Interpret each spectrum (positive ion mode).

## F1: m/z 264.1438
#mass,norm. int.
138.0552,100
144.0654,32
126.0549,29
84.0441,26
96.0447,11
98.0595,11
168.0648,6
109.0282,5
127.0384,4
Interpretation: Ion C11H22NO6+, likely [M+H]+ of C11H21NO6; structure open. RT = 2.3 min.
Candidates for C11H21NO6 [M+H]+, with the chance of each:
- CC(=O)NC1C(OC(C)C)OC(CO)C(O)C1O, p=0.25
- CCCOC1OC(CO)C(O)C(O)C1NC(C)=O, p=0.12
- something else, p=0.63
Peak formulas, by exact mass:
- m/z 84.0441 C4H6NO+
- m/z 96.0447 C5H6NO+
- m/z 98.0595 C5H8NO+
- m/z 109.0282 C6H5O2+
- m/z 126.0549 C6H8NO2+
- m/z 127.0384 C6H7O3+
- m/z 138.0552 C7H8NO2+
- m/z 144.0654 C6H10NO3+
- m/z 168.0648 C8H10NO3+

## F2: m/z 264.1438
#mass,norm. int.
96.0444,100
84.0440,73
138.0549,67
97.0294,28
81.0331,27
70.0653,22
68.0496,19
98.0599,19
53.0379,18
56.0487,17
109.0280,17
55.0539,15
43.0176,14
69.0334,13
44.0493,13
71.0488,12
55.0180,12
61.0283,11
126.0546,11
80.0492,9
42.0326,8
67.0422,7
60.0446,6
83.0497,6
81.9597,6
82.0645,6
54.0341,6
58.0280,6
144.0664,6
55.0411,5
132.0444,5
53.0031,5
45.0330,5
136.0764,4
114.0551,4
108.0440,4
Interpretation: Ion C11H22NO6+, likely [M+H]+ of C11H21NO6; structure open. RT = 2.3 min.
Candidates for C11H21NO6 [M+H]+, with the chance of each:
- CC(=O)NC1C(OC(C)C)OC(CO)C(O)C1O, p=0.11
- CCCOC1OC(CO)C(O)C(O)C1NC(C)=O, p=0.07
- CC(=O)NC1C(O)OC(CO)C(O)C1OC(C)C, p=0.04
- something else, p=0.78
Peak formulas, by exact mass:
- m/z 43.0176 C2H3O+
- m/z 44.0493 C2H6N+
- m/z 45.0330 C2H5O+
- m/z 53.0379 C4H5+
- m/z 54.0341 C3H4N+
- m/z 55.0180 C3H3O+
- m/z 55.0539 C4H7+
- m/z 56.0487 C3H6N+
- m/z 58.0280 C2H4NO+
- m/z 60.0446 C2H6NO+
- m/z 61.0283 C2H5O2+
- m/z 68.0496 C4H6N+
- m/z 69.0334 C4H5O+
- m/z 70.0653 C4H8N+
- m/z 71.0488 C4H7O+
- m/z 80.0492 C5H6N+
- m/z 81.0331 C5H5O+
- m/z 82.0645 C5H8N+
- m/z 83.0497 C5H7O+
- m/z 84.0440 C4H6NO+
- m/z 96.0444 C5H6NO+
- m/z 98.0599 C5H8NO+
- m/z 108.0440 C6H6NO+
- m/z 109.0280 C6H5O2+
- m/z 114.0551 C5H8NO2+
- m/z 126.0546 C6H8NO2+
- m/z 132.0444 C8H6NO+
- m/z 138.0549 C7H8NO2+

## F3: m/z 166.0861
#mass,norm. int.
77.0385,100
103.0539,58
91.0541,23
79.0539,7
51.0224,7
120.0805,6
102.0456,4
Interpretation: Neutral formula C9H11NO2 ([M+H]+); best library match Phenylalanine, SMILES NC(Cc1ccccc1)C(=O)O. RT = 2.3 min.
Peak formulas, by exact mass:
- m/z 51.0224 C4H3+
- m/z 77.0385 C6H5+ phenyl
- m/z 79.0539 C6H7+
- m/z 91.0541 C7H7+ benzyl/tropylium
- m/z 103.0539 C8H7+
- m/z 120.0805 C8H10N+ phenylalanine immonium

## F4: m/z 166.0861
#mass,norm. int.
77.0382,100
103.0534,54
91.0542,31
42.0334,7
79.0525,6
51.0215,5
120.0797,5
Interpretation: Phenylalanine, C9H11NO2, [M+H]+, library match (level 2). SMILES C(=O)(O)C(N)Cc1ccccc1. RT = 2.4 min.
Peak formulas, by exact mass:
- m/z 42.0334 C2H4N+
- m/z 77.0382 C6H5+ phenyl
- m/z 91.0542 C7H7+ benzyl/tropylium
- m/z 103.0534 C8H7+
- m/z 120.0797 C8H10N+ phenylalanine immonium

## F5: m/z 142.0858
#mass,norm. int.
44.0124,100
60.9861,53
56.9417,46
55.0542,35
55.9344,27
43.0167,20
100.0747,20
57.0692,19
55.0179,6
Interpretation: Ion C7H12NO2+, likely [M+H]+ of C7H11NO2; structure open. RT = 2.4 min.
Candidates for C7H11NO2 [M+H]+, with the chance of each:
- 1-acetylpiperidin-2-one, CC(=O)N1CCCCC1=O, p=0.34
- something else, p=0.66
Peak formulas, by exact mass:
- m/z 44.0124 CH2NO+
- m/z 55.0179 C3H3O+
- m/z 55.0542 C4H7+
- m/z 57.0692 C4H9+
- m/z 100.0747 C5H10NO+

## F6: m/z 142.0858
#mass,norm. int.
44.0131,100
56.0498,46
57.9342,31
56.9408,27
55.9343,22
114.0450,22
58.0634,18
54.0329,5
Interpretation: The ion is C7H12NO2+. RT = 2.4 min.
Peak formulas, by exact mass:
- m/z 44.0131 CH2NO+
- m/z 54.0329 C3H4N+
- m/z 56.0498 C3H6N+

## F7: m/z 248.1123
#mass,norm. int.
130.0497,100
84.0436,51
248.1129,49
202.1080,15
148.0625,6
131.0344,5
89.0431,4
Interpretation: Ion C10H18NO6+, likely [M+H]+ of C10H17NO6; structure open. RT = 2.5 min.
Candidates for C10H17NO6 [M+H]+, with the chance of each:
- 2-[(2-methylpropan-2-yl)oxycarbonylamino]pentanedioic acid, CC(C)(C)OC(=O)NC(CCC(=O)O)C(=O)O, p=0.13
- 2-(butoxycarbonylamino)pentanedioic acid, CCCCOC(=O)NC(CCC(=O)O)C(=O)O, p=0.07
- something else, p=0.80
Peak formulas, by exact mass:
- m/z 84.0436 C4H6NO+
- m/z 130.0497 C5H8NO3+
- m/z 131.0344 C5H7O4+
- m/z 248.1129 C10H18NO6+ precursor

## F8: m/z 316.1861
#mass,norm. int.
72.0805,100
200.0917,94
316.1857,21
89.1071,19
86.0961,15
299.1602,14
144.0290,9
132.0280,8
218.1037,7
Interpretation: Ion C14H26N3O5+, likely [M+H]+ of C14H25N3O5; structure open. Likely class: Carboxylic acids and derivatives. RT = 2.5 min.
Candidates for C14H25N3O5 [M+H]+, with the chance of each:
- CC(C)CC(NC(=O)C1OC1C(=O)O)C(=O)NCCCCN, p=0.37
- CCC(C)C(NC(=O)C1OC1C(=O)O)C(=O)NCCCCN, p=0.11
- something else, p=0.52
Peak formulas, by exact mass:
- m/z 72.0805 C4H10N+
- m/z 86.0961 C5H12N+
- m/z 89.1071 C4H13N2+
- m/z 132.0280 C4H6NO4+
- m/z 144.0290 C5H6NO4+
- m/z 200.0917 C9H14NO4+
- m/z 299.1602 C14H23N2O5+
- m/z 316.1857 C14H26N3O5+ precursor

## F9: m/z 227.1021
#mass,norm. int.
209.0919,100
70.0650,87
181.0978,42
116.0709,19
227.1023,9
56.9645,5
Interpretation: Ion C10H15N2O4+, likely [M+H]+ of C10H14N2O4; structure open. RT = 2.5 min.
Peak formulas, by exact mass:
- m/z 70.0650 C4H8N+
- m/z 116.0709 C5H10NO2+
- m/z 209.0919 C10H13N2O3+
- m/z 227.1023 C10H15N2O4+ precursor

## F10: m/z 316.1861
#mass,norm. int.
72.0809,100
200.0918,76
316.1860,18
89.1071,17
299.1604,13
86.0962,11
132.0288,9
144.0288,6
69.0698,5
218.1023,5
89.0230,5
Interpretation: The ion is C14H26N3O5+. RT = 2.5 min.
Peak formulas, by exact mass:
- m/z 69.0698 C5H9+
- m/z 72.0809 C4H10N+
- m/z 86.0962 C5H12N+
- m/z 89.0230 C3H5O3+
- m/z 89.1071 C4H13N2+
- m/z 132.0288 C4H6NO4+
- m/z 144.0288 C5H6NO4+
- m/z 200.0918 C9H14NO4+
- m/z 218.1023 C9H16NO5+
- m/z 299.1604 C14H23N2O5+
- m/z 316.1860 C14H26N3O5+ precursor

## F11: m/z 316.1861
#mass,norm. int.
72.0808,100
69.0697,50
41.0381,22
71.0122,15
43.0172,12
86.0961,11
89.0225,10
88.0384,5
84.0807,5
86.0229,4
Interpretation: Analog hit: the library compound | CC(C)CCNC(=O)C(CC(C)C)NC(=O)C1OC1C(=O)O | [M+H]+ | delta +0.9952 | +N -CH. (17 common, 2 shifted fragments) Ion C14H26N3O5+, neutral C14H25N3O5. The link is tentative. RT = 2.5 min.
Peak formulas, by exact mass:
- m/z 41.0381 C3H5+
- m/z 43.0172 C2H3O+
- m/z 69.0697 C5H9+
- m/z 71.0122 C3H3O2+
- m/z 72.0808 C4H10N+
- m/z 84.0807 C5H10N+
- m/z 86.0229 C3H4NO2+
- m/z 86.0961 C5H12N+
- m/z 88.0384 C3H6NO2+
- m/z 89.0225 C3H5O3+

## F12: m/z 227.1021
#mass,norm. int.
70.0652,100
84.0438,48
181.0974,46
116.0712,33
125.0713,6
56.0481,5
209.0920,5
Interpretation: Neutral formula C10H14N2O4 ([M+H]+); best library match PyroGlu-Pro, SMILES O=C1CCC(C(=O)N2CCCC2C(=O)O)N1. RT = 2.5 min.
Peak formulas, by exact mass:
- m/z 70.0652 C4H8N+ pyrrolinium (proline/pyrrolidine immonium)
- m/z 84.0438 C4H6NO+
- m/z 116.0712 C5H10NO2+
- m/z 125.0713 C6H9N2O+
- m/z 181.0974 C9H13N2O2+
- m/z 209.0920 C10H13N2O3+

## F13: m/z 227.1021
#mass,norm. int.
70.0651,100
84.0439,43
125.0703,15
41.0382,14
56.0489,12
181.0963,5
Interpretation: Ion C10H15N2O4+, likely [M+H]+ of C10H14N2O4; structure open. RT = 2.5 min.
Candidates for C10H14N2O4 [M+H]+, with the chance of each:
- Cyclo(Pro-Glu), O=C(O)CCC1NC(=O)C2CCCN2C1=O, p=0.42
- something else, p=0.58
Peak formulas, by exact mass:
- m/z 41.0382 C3H5+
- m/z 56.0489 C3H6N+
- m/z 70.0651 C4H8N+
- m/z 84.0439 C4H6NO+
- m/z 125.0703 C6H9N2O+
- m/z 181.0963 C9H13N2O2+

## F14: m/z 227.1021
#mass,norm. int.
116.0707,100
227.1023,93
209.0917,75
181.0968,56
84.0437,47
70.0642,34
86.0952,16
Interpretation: Neutral formula C10H14N2O4 ([M+H]+); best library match PyroGlu-Pro, SMILES O=C1CCC(C(=O)N2CCCC2C(=O)O)N1. RT = 2.6 min.
Peak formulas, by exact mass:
- m/z 70.0642 C4H8N+ pyrrolinium (proline/pyrrolidine immonium)
- m/z 84.0437 C4H6NO+
- m/z 86.0952 C5H12N+
- m/z 116.0707 C5H10NO2+
- m/z 181.0968 C9H13N2O2+
- m/z 209.0917 C10H13N2O3+
- m/z 227.1023 C10H15N2O4+ precursor

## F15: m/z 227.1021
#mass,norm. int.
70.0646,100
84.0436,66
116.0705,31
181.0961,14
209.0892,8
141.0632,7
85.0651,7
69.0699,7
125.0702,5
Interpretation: Putatively PyroGlu-Pro (C10H14N2O4, [M+H]+): O=C1CCC(C(=O)N2CCCC2C(=O)O)N1. RT = 2.6 min.
Peak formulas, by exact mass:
- m/z 70.0646 C4H8N+ pyrrolinium (proline/pyrrolidine immonium)
- m/z 84.0436 C4H6NO+
- m/z 116.0705 C5H10NO2+
- m/z 125.0702 C6H9N2O+
- m/z 181.0961 C9H13N2O2+

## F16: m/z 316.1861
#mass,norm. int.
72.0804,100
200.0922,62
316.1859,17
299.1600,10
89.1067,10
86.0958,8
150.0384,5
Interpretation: Ion C14H26N3O5+, likely [M+H]+ of C14H25N3O5; structure open. Likely class: Carboxylic acids and derivatives. RT = 2.6 min.
Candidates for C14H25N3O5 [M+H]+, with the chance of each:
- CC(C)CC(NC(=O)C1OC1C(=O)O)C(=O)NCCCCN, p=0.37
- CCC(C)C(NC(=O)C1OC1C(=O)O)C(=O)NCCCCN, p=0.11
- something else, p=0.52
Peak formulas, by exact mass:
- m/z 72.0804 C4H10N+
- m/z 86.0958 C5H12N+
- m/z 89.1067 C4H13N2+
- m/z 150.0384 C4H8NO5+
- m/z 200.0922 C9H14NO4+
- m/z 299.1600 C14H23N2O5+
- m/z 316.1859 C14H26N3O5+ precursor

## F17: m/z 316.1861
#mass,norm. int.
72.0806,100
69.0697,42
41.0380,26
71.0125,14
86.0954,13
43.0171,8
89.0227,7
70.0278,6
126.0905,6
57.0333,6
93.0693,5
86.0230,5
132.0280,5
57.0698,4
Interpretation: Ion C14H26N3O5+, likely [M+H]+ of C14H25N3O5; structure open. RT = 2.6 min.
Candidates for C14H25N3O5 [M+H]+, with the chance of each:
- CC(C)CC(NC(=O)C1OC1C(=O)O)C(=O)NCCCCN, p=0.44
- CCC(C)C(NC(=O)C1OC1C(=O)O)C(=O)NCCCCN, p=0.26
- something else, p=0.30
Peak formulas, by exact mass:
- m/z 41.0380 C3H5+
- m/z 43.0171 C2H3O+
- m/z 57.0333 C3H5O+
- m/z 57.0698 C4H9+
- m/z 69.0697 C5H9+
- m/z 70.0278 C3H4NO+
- m/z 71.0125 C3H3O2+
- m/z 72.0806 C4H10N+
- m/z 86.0230 C3H4NO2+
- m/z 86.0954 C5H12N+
- m/z 89.0227 C3H5O3+
- m/z 93.0693 C7H9+
- m/z 126.0905 C7H12NO+
- m/z 132.0280 C4H6NO4+

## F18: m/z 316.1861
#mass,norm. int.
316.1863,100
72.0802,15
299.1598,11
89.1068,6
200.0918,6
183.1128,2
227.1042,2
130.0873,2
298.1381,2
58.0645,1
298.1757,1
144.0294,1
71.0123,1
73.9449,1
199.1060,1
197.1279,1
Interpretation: Ion C14H26N3O5+, likely [M+H]+ of C14H25N3O5; structure open. Likely class: Carboxylic acids and derivatives. RT = 2.6 min.
Candidates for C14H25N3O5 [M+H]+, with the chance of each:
- CC(C)CC(NC(=O)C1OC1C(=O)O)C(=O)NCCCCN, p=0.37
- CCC(C)C(NC(=O)C1OC1C(=O)O)C(=O)NCCCCN, p=0.11
- something else, p=0.52
Peak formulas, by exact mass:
- m/z 58.0645 C3H8N+
- m/z 71.0123 C3H3O2+
- m/z 72.0802 C4H10N+
- m/z 89.1068 C4H13N2+
- m/z 144.0294 C5H6NO4+
- m/z 183.1128 C9H15N2O2+
- m/z 197.1279 C10H17N2O2+
- m/z 200.0918 C9H14NO4+
- m/z 298.1757 C14H24N3O4+
- m/z 299.1598 C14H23N2O5+
- m/z 316.1863 C14H26N3O5+ precursor

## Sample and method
Sample origin: Aspergillus section Flavi
Mass spectrometer: Agilent Quadrupole Time-of-Flight LC/MS
Sample metadata: extract: isopropanol:ethyl acetate (1:3) with 1% formic acid; time: 7 days; medium: Czapek yeast agar (CYA); material: agar culture plugs
Title: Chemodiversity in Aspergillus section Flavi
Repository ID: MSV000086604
